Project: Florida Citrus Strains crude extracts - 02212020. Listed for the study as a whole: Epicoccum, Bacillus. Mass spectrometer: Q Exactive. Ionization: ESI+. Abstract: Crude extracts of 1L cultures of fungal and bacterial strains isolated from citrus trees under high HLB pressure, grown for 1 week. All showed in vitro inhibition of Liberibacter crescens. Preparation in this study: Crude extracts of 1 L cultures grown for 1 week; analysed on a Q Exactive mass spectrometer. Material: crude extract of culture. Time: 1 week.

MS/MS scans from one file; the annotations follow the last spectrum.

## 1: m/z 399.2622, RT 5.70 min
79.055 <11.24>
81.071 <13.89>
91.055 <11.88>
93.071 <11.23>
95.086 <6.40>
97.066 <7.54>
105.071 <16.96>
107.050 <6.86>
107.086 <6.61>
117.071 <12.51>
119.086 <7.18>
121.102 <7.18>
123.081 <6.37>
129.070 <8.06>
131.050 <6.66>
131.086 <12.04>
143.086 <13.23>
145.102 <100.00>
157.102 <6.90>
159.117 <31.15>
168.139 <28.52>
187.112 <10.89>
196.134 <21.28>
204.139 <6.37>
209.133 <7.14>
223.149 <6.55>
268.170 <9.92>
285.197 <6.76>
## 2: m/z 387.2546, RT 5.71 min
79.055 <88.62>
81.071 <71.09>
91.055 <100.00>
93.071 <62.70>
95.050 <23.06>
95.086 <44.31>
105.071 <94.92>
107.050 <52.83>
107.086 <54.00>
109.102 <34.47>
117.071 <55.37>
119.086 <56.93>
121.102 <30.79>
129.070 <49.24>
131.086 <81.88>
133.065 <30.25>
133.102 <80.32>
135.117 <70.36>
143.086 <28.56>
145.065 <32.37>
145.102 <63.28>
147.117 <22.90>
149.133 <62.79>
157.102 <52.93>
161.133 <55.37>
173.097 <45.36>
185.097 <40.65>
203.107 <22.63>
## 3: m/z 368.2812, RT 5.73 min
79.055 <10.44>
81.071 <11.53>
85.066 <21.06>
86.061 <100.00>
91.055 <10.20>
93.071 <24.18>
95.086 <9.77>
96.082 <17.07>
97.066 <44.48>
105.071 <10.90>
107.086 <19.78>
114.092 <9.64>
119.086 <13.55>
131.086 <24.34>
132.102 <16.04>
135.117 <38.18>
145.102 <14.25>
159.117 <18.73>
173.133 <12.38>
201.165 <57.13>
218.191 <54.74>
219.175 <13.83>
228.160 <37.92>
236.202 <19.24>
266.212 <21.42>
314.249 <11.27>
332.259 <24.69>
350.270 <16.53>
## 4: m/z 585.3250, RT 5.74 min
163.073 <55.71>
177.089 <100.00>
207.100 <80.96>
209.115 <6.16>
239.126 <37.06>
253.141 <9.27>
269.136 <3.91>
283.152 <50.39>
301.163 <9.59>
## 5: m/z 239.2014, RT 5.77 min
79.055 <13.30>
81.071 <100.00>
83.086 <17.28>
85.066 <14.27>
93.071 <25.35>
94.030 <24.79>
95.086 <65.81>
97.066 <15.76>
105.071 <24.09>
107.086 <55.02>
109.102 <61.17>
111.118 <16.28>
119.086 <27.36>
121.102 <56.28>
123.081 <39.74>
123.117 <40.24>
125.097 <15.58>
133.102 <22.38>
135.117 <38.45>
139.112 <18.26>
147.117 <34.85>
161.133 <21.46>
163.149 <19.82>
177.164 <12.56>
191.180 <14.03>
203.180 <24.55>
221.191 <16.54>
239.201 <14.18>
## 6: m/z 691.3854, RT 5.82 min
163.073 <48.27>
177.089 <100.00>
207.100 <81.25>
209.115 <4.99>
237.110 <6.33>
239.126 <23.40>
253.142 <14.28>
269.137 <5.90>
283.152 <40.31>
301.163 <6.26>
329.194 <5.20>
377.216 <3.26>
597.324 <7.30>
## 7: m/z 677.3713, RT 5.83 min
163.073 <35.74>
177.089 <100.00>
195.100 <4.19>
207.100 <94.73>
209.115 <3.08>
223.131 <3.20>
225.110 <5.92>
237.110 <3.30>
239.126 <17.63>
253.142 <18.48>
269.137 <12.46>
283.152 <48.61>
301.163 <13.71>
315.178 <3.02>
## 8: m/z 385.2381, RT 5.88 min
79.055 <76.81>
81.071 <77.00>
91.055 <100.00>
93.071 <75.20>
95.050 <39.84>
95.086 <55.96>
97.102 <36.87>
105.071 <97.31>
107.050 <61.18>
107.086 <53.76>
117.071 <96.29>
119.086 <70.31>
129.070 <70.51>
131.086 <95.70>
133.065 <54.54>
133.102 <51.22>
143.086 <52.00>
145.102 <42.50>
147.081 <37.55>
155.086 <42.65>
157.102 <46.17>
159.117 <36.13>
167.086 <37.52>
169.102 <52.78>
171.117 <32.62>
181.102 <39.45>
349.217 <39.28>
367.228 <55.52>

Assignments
1 (399.2622): Ion C19H35N4O5+; neutral C19H34N4O5, RDBE 5; structure open.
Peaks:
79.055 C6H7+
81.071 C6H9+
91.055 C7H7+
93.071 C7H9+
95.086 C7H11+
97.066 C6H9O+
105.071 C8H9+
107.050 C7H7O+
107.086 C8H11+
117.071 C9H9+
119.086 C9H11+
121.102 C9H13+
123.081 C8H11O+
129.070 C10H9+
131.050 C9H7O+
131.086 C10H11+
143.086 C11H11+
145.102 C11H13+
157.102 C12H13+
159.117 C12H15+
168.139 C10H18NO+
187.112 C13H15O+
196.134 C11H18NO2+
204.139 C13H18NO+ (loss of C6H17N3O4)
209.133 C16H17+ (loss of C3H18N4O5)
223.149 C17H19+ (loss of C2H16N4O5)
268.170 C18H22NO+ (loss of CH13N3O4)
285.197 C18H25N2O+ (loss of CH10N2O4)
2 (387.2546): Likely formula C24H34O4 ([M+H]+, ion C24H35O4+).
Peaks:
79.055 C6H7+
81.071 C6H9+
91.055 C7H7+
93.071 C7H9+
95.050 C6H7O+
95.086 C7H11+
105.071 C8H9+
107.050 C7H7O+
107.086 C8H11+
109.102 C8H13+
117.071 C9H9+
119.086 C9H11+
121.102 C9H13+
129.070 C10H9+
131.086 C10H11+
133.065 C9H9O+
133.102 C10H13+
135.117 C10H15+
143.086 C11H11+
145.065 C10H9O+
145.102 C11H13+
147.117 C11H15+
149.133 C11H17+
157.102 C12H13+
161.133 C12H17+
173.097 C12H13O+
185.097 C13H13O+
203.107 C13H15O2+ (loss of C11H20O2)
3 (368.2812): The ion is C21H38NO4+.
Peaks:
79.055 C6H7+
81.071 C6H9+
85.066 C5H9O+
86.061 C4H8NO+
91.055 C7H7+
93.071 C7H9+
95.086 C7H11+
96.082 C6H10N+
97.066 C6H9O+
105.071 C8H9+
107.086 C8H11+
114.092 C6H12NO+
119.086 C9H11+
131.086 C10H11+
132.102 C6H14NO2+
135.117 C10H15+
145.102 C11H13+
159.117 C12H15+
173.133 C13H17+ (loss of C8H21NO4)
201.165 C15H21+ (loss of C6H17NO4)
218.191 C15H24N+ (loss of C6H14O4)
219.175 C15H23O+ (loss of C6H15NO3)
228.160 C12H22NO3+ (loss of C9H16O)
236.202 C15H26NO+ (loss of C6H12O3)
266.212 C16H28NO2+ (loss of C5H10O2)
314.249 C21H32NO+ (loss of 3 H2O)
332.259 C21H34NO2+ (loss of 2 H2O)
350.270 C21H36NO3+ (loss of H2O)
4 (585.3250): No confident match or formula.
5 (239.2014): The ion is C15H27O2+.
Peaks:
79.055 C6H7+ (loss of C9H20O2)
81.071 C6H9+ (loss of C9H18O2)
83.086 C6H11+ (loss of C9H16O2)
85.066 C5H9O+ (loss of C10H18O)
93.071 C7H9+ (loss of C8H18O2)
95.086 C7H11+ (loss of C8H16O2)
97.066 C6H9O+ (loss of C9H18O)
105.071 C8H9+ (loss of C7H18O2)
107.086 C8H11+ (loss of C7H16O2)
109.102 C8H13+ (loss of C7H14O2)
111.118 C8H15+ (loss of C7H12O2)
119.086 C9H11+ (loss of C6H16O2)
121.102 C9H13+ (loss of C6H14O2)
123.081 C8H11O+ (loss of C7H16O)
123.117 C9H15+ (loss of C6H12O2)
125.097 C8H13O+ (loss of C7H14O)
135.117 C10H15+ (loss of C5H12O2)
139.112 C9H15O+ (loss of C6H12O)
161.133 C12H17+ (loss of C3H10O2)
163.149 C12H19+ (loss of C3H8O2)
177.164 C13H21+ (loss of C2H6O2)
191.180 C14H23+ (loss of CH4O2)
203.180 C15H23+ (loss of 2 H2O)
221.191 C15H25O+ (loss of H2O)
239.201 precursor
6 (691.3854): Not annotated.
7 (677.3713): Unknown.
8 (385.2381): The ion is C24H33O4+.
Peaks:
79.055 C6H7+
81.071 C6H9+
91.055 C7H7+
93.071 C7H9+
95.050 C6H7O+
95.086 C7H11+
97.102 C7H13+
105.071 C8H9+
107.050 C7H7O+
107.086 C8H11+
117.071 C9H9+
119.086 C9H11+
129.070 C10H9+
131.086 C10H11+
133.065 C9H9O+
133.102 C10H13+
143.086 C11H11+
145.102 C11H13+
147.081 C10H11O+
155.086 C12H11+
157.102 C12H13+
159.117 C12H15+
167.086 C13H11+
169.102 C13H13+
171.117 C13H15+
181.102 C14H13+
349.217 C24H29O2+ (loss of 2 H2O)
367.228 C24H31O3+ (loss of H2O)
